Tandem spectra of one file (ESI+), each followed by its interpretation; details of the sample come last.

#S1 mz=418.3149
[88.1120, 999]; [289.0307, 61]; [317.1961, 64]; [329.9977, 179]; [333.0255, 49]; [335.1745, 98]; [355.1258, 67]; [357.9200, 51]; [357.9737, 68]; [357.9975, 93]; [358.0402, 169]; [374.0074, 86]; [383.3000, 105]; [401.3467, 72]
No confident match or formula. RT 12.2 min.

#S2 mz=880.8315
[495.4417, 35] C31H59O4+; [551.4990, 42] C35H67O4+; [579.5332, 714] C37H71O4+; [593.5461, 118] C38H73O4+; [607.5635, 248] C39H75O4+; [635.5798, 41]; [880.8309, 999] C55H110NO6+ (precursor)
Lipid: TG 52:0 (C55H106O6, [M+NH4]+). Sum composition; the individual chains are not resolved. RT 11.0 min.

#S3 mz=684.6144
[183.1778, 31]; [411.3321, 28]; [439.3780, 485] C27H51O4+; [467.4084, 914] C29H55O4+; [495.4287, 28]; [495.4450, 34]; [684.6116, 999] C41H82NO6+ (precursor)
triacylglycerol; TG 38:0; C41H78O6; [M+NH4]+. Sum composition; the individual chains are not resolved. RT 9.0 min.

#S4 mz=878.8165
[577.5175, 659] C37H69O4+; [579.5329, 571] C37H71O4+; [605.5487, 550] C39H73O4+; [878.8144, 999] C55H108NO6+ (precursor)
Level 3: TG 52:1 | C55H104O6 | [M+NH4]+. Sum composition; the individual chains are not resolved. RT 10.8 min.

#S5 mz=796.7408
[277.2186, 52]; [321.2387, 32]; [495.4393, 57] C31H59O4+; [523.4706, 983] C33H63O4+; [537.4896, 66] C34H65O4+; [551.5009, 469] C35H67O4+; [579.5354, 44] C37H71O4+; [779.5059, 204]; [796.7379, 999] C49H98NO6+ (precursor)
triacylglycerol; TG 46:0; C49H94O6; [M+NH4]+. RT 10.3 min.

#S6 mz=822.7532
[313.2701, 23]; [521.4517, 30] C33H61O4+; [523.4715, 176] C33H63O4+; [549.4863, 697] C35H65O4+; [551.4994, 378] C35H67O4+; [577.5178, 169] C37H69O4+; [579.5352, 21]; [822.7507, 999] C51H100NO6+ (precursor)
triacylglycerol; TG 48:1; C51H96O6; [M+NH4]+. RT 10.4 min.

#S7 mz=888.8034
[573.4796, 11]; [575.4971, 50]; [577.5174, 27] C37H69O4+; [587.5002, 52] C38H67O4+; [589.5189, 209] C38H69O4+; [591.5319, 215] C38H71O4+; [601.5193, 169] C39H69O4+; [603.5311, 63] C39H71O4+; [605.5470, 12] C39H73O4+; [615.5369, 59] C40H71O4+; [617.5413, 11]; [870.8638, 22]; [871.7800, 34] C56H103O6+ (NH3 lost); [888.7988, 999] C56H106NO6+ (precursor)
[M+NH4]+ of TG 53:3, C56H102O6 (rule-based lipid annotation). RT 10.5 min.

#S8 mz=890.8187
[565.5164, 7] C36H69O4+; [575.5023, 72] C37H67O4+; [577.5206, 48] C37H69O4+; [589.5183, 131] C38H69O4+; [591.5335, 168] C38H71O4+; [593.5489, 146] C38H73O4+; [603.5333, 153] C39H71O4+; [605.5527, 34] C39H73O4+; [617.5499, 97] C40H73O4+; [619.5681, 16] C40H75O4+; [631.5616, 7] C41H75O4+; [633.5884, 7]; [873.7807, 12]; [890.8145, 999] C56H108NO6+ (precursor)
Lipid: TG 53:2 (C56H104O6, [M+NH4]+). RT 10.7 min.

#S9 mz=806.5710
[184.0721, 122] C5H15NO4P+; [414.2717, 6]; [451.2168, 7]; [721.4770, 95] C41H70O8P+ (C5H11N lost); [743.4567, 108]; [806.5658, 999] C46H81NO8P+ (precursor)
[M+H]+ of PC 38:6, C46H80NO8P (rule-based lipid annotation). RT 14.8 min.

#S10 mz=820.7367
[263.2359, 15]; [519.4400, 14]; [521.4564, 55] C33H61O4+; [523.4702, 382] C33H63O4+; [547.4712, 470] C35H63O4+; [549.4852, 123] C35H65O4+; [575.5019, 473] C37H67O4+; [577.5164, 25] C37H69O4+; [603.5330, 19]; [820.7377, 999] C51H98NO6+ (precursor)
Level 3: TG 48:2 | C51H94O6 | [M+NH4]+. RT 10.1 min.

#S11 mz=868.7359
[521.4567, 19] C33H61O4+; [547.4691, 46] C35H63O4+; [569.4556, 33] C37H61O4+; [571.4707, 107] C37H63O4+; [573.4867, 144] C37H65O4+; [575.5038, 54] C37H67O4+; [595.4706, 74] C39H63O4+; [597.4908, 68] C39H65O4+; [599.5062, 20] C39H67O4+; [601.5199, 26] C39H69O4+; [623.5094, 20]; [810.6041, 15]; [851.7124, 95] C55H95O6+ (NH3 lost); [868.7372, 999] C55H98NO6+ (precursor)
[M+NH4]+ of TG 52:6, C55H94O6 (rule-based lipid annotation). RT 9.8 min.

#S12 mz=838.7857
[537.4878, 120] C34H65O4+; [551.5018, 277] C35H67O4+; [565.5182, 342] C36H69O4+; [579.5330, 153] C37H71O4+; [593.5496, 25] C38H73O4+; [653.5534, 20]; [761.5062, 25]; [773.5449, 17]; [791.5522, 19]; [838.7838, 999] C52H104NO6+ (precursor)
triacylglycerol; TG 49:0; C52H100O6; [M+NH4]+. RT 10.7 min.

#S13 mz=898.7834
[552.5075, 36]; [553.5096, 26]; [575.5034, 23]; [599.5036, 503] C39H67O4+; [601.5179, 681] C39H69O4+; [603.5338, 73] C39H71O4+; [625.5155, 40] C41H69O4+; [863.7467, 27]; [881.7596, 251] C57H101O6+ (NH3 lost); [898.7832, 999] C57H104NO6+ (precursor)
[M+NH4]+ of TG 54:5, C57H100O6 (rule-based lipid annotation). RT 10.2 min.

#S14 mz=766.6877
[467.4051, 86] C29H55O4+; [493.4225, 207] C31H57O4+; [495.4395, 227] C31H59O4+; [507.4415, 25] C32H59O4+; [509.4563, 41] C32H61O4+; [521.4558, 227] C33H61O4+; [523.4724, 114] C33H63O4+; [549.4863, 105] C35H65O4+; [551.4990, 25] C35H67O4+; [577.5208, 65] C37H69O4+; [651.5331, 109]; [748.7473, 27]; [749.5065, 53]; [766.6896, 999] C47H92NO6+ (precursor)
[M+NH4]+ of TG 44:1, C47H88O6 (rule-based lipid annotation). Only the total of carbons and double bonds is known. RT 9.8 min.

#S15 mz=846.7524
[263.2354, 15]; [547.4706, 285] C35H63O4+; [549.4863, 468] C35H65O4+; [573.4857, 356] C37H65O4+; [575.5020, 403] C37H67O4+; [601.5167, 237] C39H69O4+; [829.7238, 71] C53H97O6+ (NH3 lost); [846.7530, 999] C53H100NO6+ (precursor)
triacylglycerol; TG 50:3; C53H96O6; [M+NH4]+. RT 10.1 min.

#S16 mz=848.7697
[549.4872, 614] C35H65O4+; [551.5028, 305] C35H67O4+; [575.5025, 906] C37H67O4+; [577.5180, 415] C37H69O4+; [603.5330, 163] C39H71O4+; [831.7419, 38] C53H99O6+ (NH3 lost); [848.7676, 999] C53H102NO6+ (precursor)
[M+NH4]+ of TG 50:2, C53H98O6 (rule-based lipid annotation). RT 10.3 min.

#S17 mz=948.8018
[311.2375, 12] C22H31O+; [339.2891, 9]; [601.5191, 99] C39H69O4+; [603.5322, 243] C39H71O4+; [625.5172, 12] C41H69O4+; [627.5303, 16] C41H71O4+; [647.5079, 8]; [649.5195, 110] C43H69O4+; [651.5341, 39] C43H71O4+; [653.5566, 8]; [675.5367, 14] C45H71O4+; [866.7416, 7]; [931.7709, 75] C61H103O6+ (NH3 lost); [948.8008, 999] C61H106NO6+ (precursor)
triacylglycerol; TG 58:8; C61H102O6; [M+NH4]+. RT 10.3 min.

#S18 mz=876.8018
[575.5023, 329] C37H67O4+; [577.5167, 999] C37H69O4+; [579.5327, 260] C37H71O4+; [603.5329, 773] C39H71O4+; [605.5481, 46] C39H73O4+; [859.7736, 45] C55H103O6+ (NH3 lost); [876.7982, 829] C55H106NO6+ (precursor)
triacylglycerol; TG 52:2; C55H102O6; [M+NH4]+. Only the total of carbons and double bonds is known. RT 10.6 min.

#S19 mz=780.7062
[184.0724, 107]; [481.4220, 81] C30H57O4+; [493.4259, 65] C31H57O4+; [507.4409, 117] C32H59O4+; [509.4556, 335] C32H61O4+; [521.4565, 204] C33H61O4+; [523.4639, 79]; [535.4746, 174] C34H63O4+; [535.4953, 54]; [537.4860, 92] C34H65O4+; [549.4899, 179] C35H65O4+; [597.4857, 95]; [721.4683, 114]; [780.7041, 999] C48H94NO6+ (precursor)
triacylglycerol; TG 45:1; C48H90O6; [M+NH4]+. RT 9.9 min.

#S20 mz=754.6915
[133.0838, 30]; [277.2161, 36] C18H29O2+; [278.2186, 26]; [467.4052, 30] C29H55O4+; [481.4245, 204] C30H57O4+; [495.4425, 332] C31H59O4+; [509.4513, 407]; [523.4697, 215] C33H63O4+; [537.4907, 120] C34H65O4+; [551.4965, 33]; [625.3695, 70]; [695.4423, 61]; [737.4921, 124]; [754.6893, 999] C46H92NO6+ (precursor)
triacylglycerol; TG 43:0; C46H88O6; [M+NH4]+. RT 9.9 min.

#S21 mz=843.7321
[124.9992, 9]; [184.0725, 259] C5H15NO4P+; [785.5984, 14]; [825.6914, 11]; [825.7368, 21]; [841.0386, 14]; [843.7352, 999] C49H100N2O6P+ (precursor)
Lipid: SM 44:1;O2 (C49H99N2O6P, [M+H]+). RT 8.9 min.

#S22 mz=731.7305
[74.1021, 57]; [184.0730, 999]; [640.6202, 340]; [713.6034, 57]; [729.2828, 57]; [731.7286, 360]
Unknown. RT 9.3 min.

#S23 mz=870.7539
[261.2191, 12]; [525.4731, 12]; [571.4697, 57] C37H63O4+; [573.4842, 382] C37H65O4+; [575.5009, 136] C37H67O4+; [597.4816, 117]; [599.4990, 218] C39H67O4+; [601.5164, 30] C39H69O4+; [835.7224, 12]; [853.7231, 167] C55H97O6+ (NH3 lost); [870.7491, 999] C55H100NO6+ (precursor)
Level 3: TG 52:5 | C55H96O6 | [M+NH4]+. RT 10.0 min.

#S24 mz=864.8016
[549.4822, 14]; [551.5022, 30] C35H67O4+; [563.5016, 97] C36H67O4+; [565.5174, 162] C36H69O4+; [577.5176, 157] C37H69O4+; [579.5350, 57] C37H71O4+; [591.5323, 202] C38H71O4+; [593.5480, 31] C38H73O4+; [605.5493, 44] C39H73O4+; [607.5670, 9] C39H75O4+; [619.5696, 12] C40H75O4+; [806.5416, 7]; [806.5780, 15]; [864.7897, 999]
Lipid: TG 51:1 (C54H102O6, [M+NH4]+). RT 10.7 min.

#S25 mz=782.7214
[184.0729, 958]; [495.4362, 42] C31H59O4+; [509.4562, 618] C32H61O4+; [523.4712, 481] C33H63O4+; [537.4861, 531] C34H65O4+; [551.4923, 83]; [551.5208, 50]; [782.7239, 999] C48H96NO6+ (precursor)
Lipid: TG 45:0 (C48H92O6, [M+NH4]+). Sum composition; the individual chains are not resolved. RT 10.2 min.

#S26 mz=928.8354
[577.5190, 18] C37H69O4+; [579.5378, 20]; [599.5037, 29] C39H67O4+; [601.5186, 85] C39H69O4+; [603.5349, 73] C39H71O4+; [605.5492, 76] C39H73O4+; [627.5339, 121] C41H71O4+; [629.5485, 178] C41H73O4+; [631.5653, 137] C41H75O4+; [633.5817, 12] C41H77O4+; [655.5604, 32] C43H75O4+; [893.7910, 10] C59H105O5+ (H2O + NH3 lost); [911.8074, 94] C59H107O6+ (NH3 lost); [928.8314, 999] C59H110NO6+ (precursor)
Level 3: TG 56:4 | C59H106O6 | [M+NH4]+. RT 10.7 min.

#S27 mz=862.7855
[263.2375, 10]; [551.4966, 9]; [561.4861, 73] C36H65O4+; [563.5034, 127] C36H67O4+; [565.5160, 247] C36H69O4+; [575.4990, 237] C37H67O4+; [577.5161, 75] C37H69O4+; [589.5174, 277] C38H69O4+; [591.5287, 38]; [603.5317, 85] C39H71O4+; [605.5500, 11]; [845.7448, 11]; [862.7831, 999] C54H104NO6+ (precursor)
triacylglycerol; TG 51:2; C54H100O6; [M+NH4]+. RT 10.5 min.

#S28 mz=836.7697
[184.0715, 54]; [239.2358, 15] C16H31O+; [535.4713, 58] C34H63O4+; [537.4846, 170] C34H65O4+; [549.4875, 86] C35H65O4+; [551.5017, 122] C35H67O4+; [563.5001, 294] C36H67O4+; [565.5202, 121] C36H69O4+; [577.5172, 128] C37H69O4+; [579.5378, 99] C37H71O4+; [591.5410, 21]; [593.5408, 17]; [651.5318, 246]; [836.7707, 999] C52H102NO6+ (precursor)
Level 3: TG 49:1 | C52H98O6 | [M+NH4]+. RT 10.5 min.

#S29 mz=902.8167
[575.5043, 38] C37H67O4+; [577.5155, 31]; [601.5185, 498] C39H69O4+; [603.5342, 818] C39H71O4+; [605.5495, 444] C39H73O4+; [629.5513, 57] C41H73O4+; [885.7905, 85] C57H105O6+ (NH3 lost); [902.8162, 999] C57H108NO6+ (precursor)
Level 3: TG 54:3 | C57H104O6 | [M+NH4]+. RT 10.6 min.

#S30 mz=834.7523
[184.0717, 46]; [313.2707, 16] C19H37O3+; [533.4576, 12] C34H61O4+; [535.4727, 84] C34H63O4+; [537.4868, 172] C34H65O4+; [547.4750, 29] C35H63O4+; [549.4883, 72] C35H65O4+; [551.5011, 30] C35H67O4+; [561.4840, 224] C36H65O4+; [563.5020, 168] C36H67O4+; [575.5024, 146] C37H67O4+; [577.5178, 128] C37H69O4+; [589.5151, 21] C38H69O4+; [834.7506, 999] C52H100NO6+ (precursor)
Lipid: TG 49:2 (C52H96O6, [M+NH4]+). Sum composition; the individual chains are not resolved. RT 10.3 min.

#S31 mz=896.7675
[597.4869, 97] C39H65O4+; [599.5024, 634] C39H67O4+; [601.5178, 97] C39H69O4+; [879.7400, 220] C57H99O6+ (NH3 lost); [896.7670, 999] C57H102NO6+ (precursor)
triacylglycerol; TG 54:6; C57H98O6; [M+NH4]+. RT 10.0 min.

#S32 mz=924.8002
[295.2422, 9] C22H31+; [313.2510, 43] C22H33O+; [339.2886, 16] C21H39O3+; [575.5020, 29] C37H67O4+; [577.5170, 203] C37H69O4+; [601.5207, 11] C39H69O4+; [603.5350, 70] C39H71O4+; [623.4988, 8]; [625.5178, 197] C41H69O4+; [627.5342, 25] C41H71O4+; [651.5327, 185] C43H71O4+; [889.7649, 8] C59H101O5+ (H2O + NH3 lost); [907.7717, 145] C59H103O6+ (NH3 lost); [924.7986, 999] C59H106NO6+ (precursor)
[M+NH4]+ of TG 56:6, C59H102O6 (rule-based lipid annotation). Only the total of carbons and double bonds is known. RT 10.3 min.

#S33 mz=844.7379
[545.4565, 54] C35H61O4+; [547.4709, 465] C35H63O4+; [549.4872, 71] C35H65O4+; [571.4716, 62] C37H63O4+; [573.4841, 151] C37H65O4+; [575.5011, 33] C37H67O4+; [599.5015, 271] C39H67O4+; [601.5165, 26] C39H69O4+; [809.6970, 20] C53H93O5+ (H2O + NH3 lost); [827.7105, 154] C53H95O6+ (NH3 lost); [844.7363, 999] C53H98NO6+ (precursor)
triacylglycerol; TG 50:4; C53H94O6; [M+NH4]+. RT 9.9 min.

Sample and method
Sample origin: Rattus norvegicus
This injection: material: isolated skeletal muscle mitochondria (gastrocnemius); method: positive mode; strain: high capacity runner (HCR); treatment: rest (no exercise)
Study: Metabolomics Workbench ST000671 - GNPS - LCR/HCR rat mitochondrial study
